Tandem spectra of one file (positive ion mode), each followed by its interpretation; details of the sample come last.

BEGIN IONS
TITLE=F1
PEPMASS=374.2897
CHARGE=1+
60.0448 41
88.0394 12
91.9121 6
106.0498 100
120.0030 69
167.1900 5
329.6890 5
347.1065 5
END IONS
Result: Ion C20H40NO5+, likely [M+H]+ of C20H39NO5; structure open. Estimated probability 0.98. Eluted at 6.5 min.
Possible structures for C20H39NO5 [M+H]+ (probability): CCCCCCCCCCCCCCC(O)CC(=O)NC(CO)C(=O)O (in silico), p=0.09 | none of these, p=0.91
Peaks: 60.0448: C2H6NO+ | 88.0394: C3H6NO2+ | 106.0498: C3H8NO3+

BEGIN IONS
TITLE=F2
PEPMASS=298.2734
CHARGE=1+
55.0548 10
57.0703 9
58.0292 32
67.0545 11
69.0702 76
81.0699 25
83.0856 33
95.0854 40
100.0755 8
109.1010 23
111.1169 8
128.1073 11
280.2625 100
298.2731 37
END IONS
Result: Ion formula C18H36NO2+; adduct and structure open. This ion alone may not settle the call. Estimated probability 0.95. Eluted at 6.3 min.
Peaks: 55.0548: C4H7+ | 57.0703: C4H9+ | 58.0292: C2H4NO+ | 67.0545: C5H7+ | 69.0702: C5H9+ | 81.0699: C6H9+ | 83.0856: C6H11+ | 95.0854: C7H11+ | 100.0755: C5H10NO+ (loss of C13H26O) | 109.1010: C8H13+ (loss of C10H23NO2) | 111.1169: C8H15+ (loss of C10H21NO2) | 128.1073: C7H14NO+ (loss of C11H22O) | 280.2625: C18H34NO+ (loss of H2O) | 298.2731: C18H36NO2+ (precursor)

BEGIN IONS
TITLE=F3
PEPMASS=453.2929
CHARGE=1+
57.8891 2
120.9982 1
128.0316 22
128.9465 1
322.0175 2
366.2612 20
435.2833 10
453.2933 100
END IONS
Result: Ion C22H42N2NaO6+, likely [M+Na]+ of C22H42N2O6; structure open. Likely class: Carboxylic acids and derivatives. Estimated probability 0.98. Eluted at 6.3 min.
Possible structures for C22H42N2O6 [M+Na]+ (probability): N-3-hydroxy-13-methyl-hexadecanoyl glycyl-serine, CC(C)CCCCCCCCCCCC(O)CC(=O)NCC(=O)NC(CO)C(=O)O, p=0.44 | CCCCCCCCCCCCCCC(O)CC(=O)NCC(=O)NC(CO)C(=O)O (in silico), p=0.05 | none of these, p=0.51
Peaks: 128.0316: C3H7NNaO3+ | 366.2612: C19H37NNaO4+ (loss of C3H5NO2) | 435.2833: C22H40N2NaO5+ (loss of H2O) | 453.2933: C22H42N2NaO6+ (precursor)

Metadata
Organism or sample type: Mus musculus
Instrument: Q Exactive
This injection: strain: C57BL/6N; setting: normal light:dark cycle; method: C18 reverse phase, positive mode, Q Exactive; material: feces; time: day -1; social defeat: SHC; latitude and longitude as deposited: 40.10 N, 107.25 W; treatment: heat-killed Mycobacterium vaccae immunization (vs vehicle)
Data set: ONR Primary - Stool
